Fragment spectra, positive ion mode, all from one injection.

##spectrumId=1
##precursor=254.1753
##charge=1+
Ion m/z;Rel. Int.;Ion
254.175;999;C14H24NO3+ (precursor)
168.139;95;C10H18NO+ loss of C4H6O2
236.165;87;C14H22NO2+ loss of H2O
236.090;39;
128.019;23;
248.913;22;
221.979;22;
208.061;21;
208.955;18;
150.128;17;C10H16N+ loss of C4H8O3
194.117;15;
230.903;14;
236.136;13;
93.071;13;C7H9+ loss of C7H15NO3
208.096;13;
190.085;13;
136.113;12;C9H14N+ loss of C5H10O3
236.055;12;
70.066;12;C4H8N+ loss of C10H16O3
166.086;11;
176.107;11;C11H14NO+ loss of C3H10O2
208.133;11;
119.086;11;C9H11+ loss of C5H13NO3
192.103;11;C11H14NO2+ loss of C3H10O
96.045;10;C5H6NO+ loss of C9H18O2
220.919;10;
164.071;10;
162.127;10;
110.096;10;C7H12N+ loss of C7H12O3
237.159;10;
237.123;9;
195.113;9;
82.066;9;C5H8N+ loss of C9H16O3
197.855;9;
204.066;9;
192.176;8;
Annotation: Composition C14H24NO3+; not identified further. Estimated probability 0.96. Elutes at 76 s.

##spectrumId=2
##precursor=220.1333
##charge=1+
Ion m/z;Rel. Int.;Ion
220.133;999;C13H18NO2+ (precursor)
202.123;60;C13H16NO+ loss of H2O
174.128;57;C12H16N+ loss of CH2O2
202.087;40;
174.091;35;C11H12NO+ loss of C2H6O
202.159;31;
162.091;27;C10H12NO+ loss of C3H6O
192.101;27;
55.032;20;
164.070;18;C9H10NO2+ loss of C4H8
176.144;16;C12H18N+ loss of CO2
188.083;16;C12H12O2+•
160.076;16;C10H10NO+ loss of C3H8O
69.034;15;C4H5O+ loss of C9H13NO
176.107;13;C11H14NO+ loss of C2H4O
111.044;13;C6H7O2+ loss of C7H11N
79.055;13;C6H7+ loss of C7H11NO2
146.096;12;C10H12N+ loss of C3H6O2
150.092;11;C9H12NO+ loss of C4H6O
110.061;10;C6H8NO+ loss of C7H10O
83.050;10;C5H7O+ loss of C8H11NO
174.143;10;
Annotation: Composition C13H18NO2+; not identified further. Estimated probability 0.94. Elutes at 109 s.

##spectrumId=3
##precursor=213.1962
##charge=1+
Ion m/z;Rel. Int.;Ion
137.133;999;C10H17+ loss of C2H8N2O
213.196;962;C12H25N2O+ (precursor)
196.170;499;C12H22NO+ loss of NH3
60.045;301;C2H6NO+ loss of C10H19N
81.070;180;C6H9+ loss of C6H16N2O
72.045;141;C3H6NO+ loss of C9H19N
95.086;132;C7H11+ loss of C5H14N2O
154.159;46;C10H20N+ loss of C2H5NO
185.095;46;
167.085;31;
Annotation: Composition C12H25N2O+; not identified further. Estimated probability 0.99. Elutes at 111 s.

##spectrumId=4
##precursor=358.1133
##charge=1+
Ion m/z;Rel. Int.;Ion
74.097;999;C4H12N+
294.097;191;C14H16NO6+ loss of CH2O2 + H2O
57.071;135;C4H9+
322.092;120;C15H16NO7+ loss of 2 H2O
323.112;111;
170.082;102;C8H12NO3+ loss of C7H8O6
248.092;101;C13H14NO4+ loss of C2H6O5
276.090;97;
305.103;96;
323.074;94;
277.072;93;C14H13O6+ loss of CH7NO3
204.103;90;C12H14NO2+ loss of C3H6O7
110.060;82;C6H8NO+
177.090;79;
276.124;77;
340.100;74;
280.082;72;C13H14NO6+ loss of C2H6O3
109.065;71;C7H9O+
149.060;70;C9H9O2+
95.050;68;C6H7O+
250.107;68;
203.068;67;
75.100;66;
86.097;65;C5H12N+
206.083;65;C11H12NO3+ loss of C4H8O6
299.983;62;
259.099;61;
241.086;60;
231.101;60;C14H15O3+ loss of CH5NO6
152.071;59;C8H10NO2+
163.076;58;C10H11O2+ loss of C5H9NO7
145.100;58;
189.053;58;
203.107;57;C13H15O2+ loss of C2H5NO7
122.060;56;C7H8NO+
156.065;56;C7H10NO3+
Annotation: Ion formula probably C15H20NO9+. Estimated probability 0.81. Elutes at 121 s.

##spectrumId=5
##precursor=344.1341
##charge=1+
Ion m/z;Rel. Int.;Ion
74.097;999;C4H12N+
163.076;129;C10H11O2+ loss of C5H11NO6
57.071;114;C4H9+
326.084;111;
263.090;109;
309.096;104;
191.069;103;
291.084;100;
135.081;99;C9H11O+
280.118;94;
217.086;93;C13H13O3+ loss of C2H9NO5
262.111;89;
280.083;87;C13H14NO6+ loss of C2H8O2
327.107;85;
220.096;85;
193.087;77;C11H13O3+ loss of C4H9NO5
175.075;76;C11H11O2+ loss of C4H11NO6
308.077;76;
208.097;72;C11H14NO3+ loss of C4H8O5
235.096;71;
326.122;71;
147.081;70;C10H11O+ loss of C5H11NO7
281.103;69;C14H17O6+ loss of CH5NO2
119.086;69;C9H11+
123.043;65;C7H7O2+
69.071;64;C5H9+
301.723;64;
162.092;63;C10H12NO+ loss of C5H10O7
126.055;63;C6H8NO2+
148.075;63;
218.119;63;C13H16NO2+ loss of C2H6O6
89.061;61;C4H9O2+
173.096;60;C12H13O+ loss of C3H9NO7
109.064;60;C7H9O+
137.060;60;C8H9O2+
134.060;60;C8H8NO+
Annotation: Composition C15H22NO8+; not identified further. Estimated probability 0.90. Elutes at 123 s.

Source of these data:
Source given for the study: environmental samples
MS platform: Q Exactive
Setting: shipboard incubation experiment
Method: LC-MS/MS positive mode, Q Exactive
Material: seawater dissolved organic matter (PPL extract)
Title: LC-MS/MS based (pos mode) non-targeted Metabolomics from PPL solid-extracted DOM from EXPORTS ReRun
Keywords: dom, EXPORTS, Marine Metabolomics
Accession: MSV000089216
